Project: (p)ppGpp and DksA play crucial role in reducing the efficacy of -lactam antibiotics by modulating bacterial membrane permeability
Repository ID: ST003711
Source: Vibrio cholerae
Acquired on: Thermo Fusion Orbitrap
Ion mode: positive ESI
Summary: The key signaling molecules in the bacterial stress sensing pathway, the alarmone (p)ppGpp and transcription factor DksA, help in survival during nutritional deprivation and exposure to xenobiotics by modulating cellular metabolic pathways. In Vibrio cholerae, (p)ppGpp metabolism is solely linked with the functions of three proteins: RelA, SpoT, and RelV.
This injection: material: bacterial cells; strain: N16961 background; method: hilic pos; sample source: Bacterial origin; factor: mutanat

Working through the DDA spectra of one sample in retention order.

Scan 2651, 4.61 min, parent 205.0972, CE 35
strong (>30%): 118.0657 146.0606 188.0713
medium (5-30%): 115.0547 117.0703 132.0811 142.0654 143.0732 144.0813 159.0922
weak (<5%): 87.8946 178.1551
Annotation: C11H12N2O2, seen as [M+H]+. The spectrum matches Tryptophan, NC(Cc1c[nH]c2ccccc12)C(=O)O (MSI level 2). Class: Indoles and derivatives.
Fragment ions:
  188.0713: C11H10NO2+ loss of NH3
  159.0922: C10H11N2+ tryptophan immonium
  146.0606: C9H8NO+ loss of C2H5NO
  144.0813: C10H10N+ loss of CH3NO2
  143.0732: C10H9N+•
  142.0654: C10H8N+ loss of CH5NO2
  132.0811: C9H10N+ (*Cc1c[nH]c2ccccc12)
  118.0657: C8H8N+ (*c1c[nH]c2ccccc12)
  117.0703: C9H9+ loss of C2H4N2O2
  115.0547: C9H7+ loss of C2H6N2O2

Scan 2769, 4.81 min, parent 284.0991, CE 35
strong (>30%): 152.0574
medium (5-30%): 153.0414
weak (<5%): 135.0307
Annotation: Ion C10H14N5O5+, likely [M+H]+ of C10H13N5O5; structure open. Likely class: Purine nucleosides.
Possible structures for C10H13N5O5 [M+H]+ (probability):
  0.43 Guanosine, Nc1nc2c(ncn2C2OC(CO)C(O)C2O)c(=O)[nH]1
  0.57 none of these
Fragment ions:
  153.0414: C5H5N4O2+
  152.0574: C5H6N5O+
  135.0307: C5H3N4O+

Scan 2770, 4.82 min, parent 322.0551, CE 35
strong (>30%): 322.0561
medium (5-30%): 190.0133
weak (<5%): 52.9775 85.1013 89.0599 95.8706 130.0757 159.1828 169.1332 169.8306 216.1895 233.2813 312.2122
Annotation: Ion C10H13KN5O5+, likely [M+K]+ of C10H13N5O5; structure open. Another ion of the same compound would help confirm this.
Fragment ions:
  322.0561: C10H13KN5O5+ precursor
  190.0133: C5H5KN5O+
  89.0599: C4H9O2+

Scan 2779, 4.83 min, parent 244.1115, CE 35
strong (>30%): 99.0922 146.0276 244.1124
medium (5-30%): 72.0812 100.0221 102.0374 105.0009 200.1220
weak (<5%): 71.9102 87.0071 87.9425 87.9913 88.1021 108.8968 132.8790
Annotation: Ion formula probably C10H18N3O2S+.
Fragment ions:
  244.1124: C10H18N3O2S+ precursor
  200.1220: C9H18N3S+ loss of CO2
  146.0276: C5H8NO2S+ loss of C5H10N2
  105.0009: C3H5O2S+
  102.0374: C4H8NS+
  100.0221: C4H6NS+
  99.0922: C5H11N2+
  72.0812: C4H10N+

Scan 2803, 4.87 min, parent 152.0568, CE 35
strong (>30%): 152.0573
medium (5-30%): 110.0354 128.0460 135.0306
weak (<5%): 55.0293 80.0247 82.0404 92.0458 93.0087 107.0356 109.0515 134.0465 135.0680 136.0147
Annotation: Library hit: guanine; C5H5N5O; [M+H]+; Nc1nc2nc[nH]c2c(=O)[nH]1. Stereochemistry is not determined. (Imidazopyrimidines) Possibly an in-source product of 2769.
Fragment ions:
  152.0573: C5H6N5O+ precursor
  135.0306: C5H3N4O+ loss of NH3
  134.0465: C5H4N5+ loss of H2O
  110.0354: C4H4N3O+ loss of CH2N2
  109.0515: C4H5N4+ loss of HNCO

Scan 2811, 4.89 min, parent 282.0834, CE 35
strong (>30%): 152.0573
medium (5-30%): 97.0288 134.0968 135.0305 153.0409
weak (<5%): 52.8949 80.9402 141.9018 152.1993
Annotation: Ion C10H12N5O5+, likely [M+H]+ of C10H11N5O5; structure open.
Possible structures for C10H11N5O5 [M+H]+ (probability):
  0.10 N=C1N=C2C(=NCN2C(C=O)OC(C=O)CO)C(=O)N1
  0.08 Nc1nc2c(ncn2C2OC(C=O)C(O)C2O)c(=O)[nH]1
  0.82 none of these
Fragment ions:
  153.0409: C5H5N4O2+
  152.0573: C5H6N5O+
  135.0305: C5H3N4O+
  97.0288: C5H5O2+

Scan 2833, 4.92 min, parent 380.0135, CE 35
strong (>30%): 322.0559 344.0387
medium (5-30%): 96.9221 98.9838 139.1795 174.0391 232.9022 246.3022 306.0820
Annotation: No confident match or formula.

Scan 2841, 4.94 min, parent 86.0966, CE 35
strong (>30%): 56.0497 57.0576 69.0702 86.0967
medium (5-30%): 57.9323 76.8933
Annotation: Ion formula C5H12N+; adduct and structure open. Likely class: Organonitrogen compounds.
Fragment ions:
  86.0967: C5H12N+ precursor
  69.0702: C5H9+ loss of NH3
  56.0497: C3H6N+ loss of C2H6
